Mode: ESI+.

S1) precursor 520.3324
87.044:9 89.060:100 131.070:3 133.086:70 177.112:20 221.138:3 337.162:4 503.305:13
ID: Level 2: undecaethylene glycol | C22H46O12 | [M+NH4]+ | OCCOCCOCCOCCOCCOCCOCCOCCOCCOCCOCCO. Belongs to Organic oxygen compounds > Organooxygen compounds. It comes off at 2.6 min.
Peaks: m/z 87.044 C4H7O2+ | m/z 89.060 C4H9O2+ (*CCOCCO) | m/z 131.070 C6H11O3+ | m/z 133.086 C6H13O3+ (*CCOCCOCCO) | m/z 177.112 C8H17O4+ (*CCOCCOCCOCCO) | m/z 221.138 C10H21O5+ (*CCOCCOCCOCCOCCO) | m/z 503.305 C22H47O12+ (NH3 lost)

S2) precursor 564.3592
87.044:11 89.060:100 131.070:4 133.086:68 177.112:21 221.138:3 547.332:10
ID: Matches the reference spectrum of dodecaethylene glycol. Formula C24H50O13, ion [M+NH4]+, structure OCCOCCOCCOCCOCCOCCOCCOCCOCCOCCOCCOCCO. Belongs to Organic oxygen compounds / Organooxygen compounds. It comes off at 2.6 min.
Peaks: m/z 87.044 C4H7O2+ | m/z 89.060 C4H9O2+ (*CCOCCO) | m/z 131.070 C6H11O3+ | m/z 133.086 C6H13O3+ (*CCOCCOCCO) | m/z 177.112 C8H17O4+ (*CCOCCOCCOCCO) | m/z 221.138 C10H21O5+ (*CCOCCOCCOCCOCCO) | m/z 547.332 C24H51O13+ (NH3 lost)

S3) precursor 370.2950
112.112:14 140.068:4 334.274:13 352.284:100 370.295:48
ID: The ion is C21H40NO4+. (p = 0.98). It comes off at 2.6 min.
Peaks: m/z 112.112 C7H14N+ | m/z 334.274 C21H36NO2+ (2 H2O lost) | m/z 352.284 C21H38NO3+ (H2O lost) | m/z 370.295 C21H40NO4+ (precursor)

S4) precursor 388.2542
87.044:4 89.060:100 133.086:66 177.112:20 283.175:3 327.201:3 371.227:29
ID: Best structure, with high confidence: Octaethylene glycol, OCCOCCOCCOCCOCCOCCOCCOCCO (C16H34O9, [M+NH4]+). Likely class: Organooxygen compounds. (p = 0.92). It comes off at 2.3 min.
Peaks: m/z 89.060 C4H9O2+ (*CCOCCO) | m/z 133.086 C6H13O3+ (*CCOCCOCCO) | m/z 177.112 C8H17O4+ (*CCOCCOCCOCCO) | m/z 371.227 C16H35O9+ (NH3 lost)
Structure candidates for C16H34O9 [M+NH4]+, most likely first: Octaethylene glycol, OCCOCCOCCOCCOCCOCCOCCOCCO (92%) | not listed (8%)

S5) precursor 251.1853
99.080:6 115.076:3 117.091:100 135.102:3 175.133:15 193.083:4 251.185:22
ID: Ion C12H27O5+, likely [M+H]+ of C12H26O5; structure open. Likely class: Organooxygen compounds. (p = 1.00). It comes off at 2.6 min.
Peaks: m/z 99.080 C6H11O+ | m/z 117.091 C6H13O2+ | m/z 175.133 C9H19O3+ (C3H8O2 lost) | m/z 251.185 C12H27O5+ (precursor)
Structure candidates for C12H26O5 [M+H]+, most likely first: CC(O)COCC(C)OC(C)COCC(C)O (29%) | Tetrapropylene glycol, CC(O)COC(C)COC(C)COC(C)CO (18%) | CC(O)COC(C)COCC(C)OCC(C)O (17%) | 1-[2-[2-(2-hydroxypropoxy)propoxy]propoxy]propan-2-ol, CC(O)COCC(C)OCC(C)OCC(C)O (9%) | 3-[3-[3-(3-hydroxypropoxy)propoxy]propoxy]propan-1-ol, OCCCOCCCOCCCOCCCO (9%) | not listed (18%)

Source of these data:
Organism or sample type: Tunicata
Mass spectrometer: 6545 Q-TOF LC/MS
Study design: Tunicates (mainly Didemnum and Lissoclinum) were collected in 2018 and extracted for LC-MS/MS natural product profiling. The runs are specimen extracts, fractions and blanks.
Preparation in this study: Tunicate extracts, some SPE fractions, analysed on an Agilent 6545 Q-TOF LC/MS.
Method: Agilent 6545 Q-TOF LC/MS
Material: tunicate
Title: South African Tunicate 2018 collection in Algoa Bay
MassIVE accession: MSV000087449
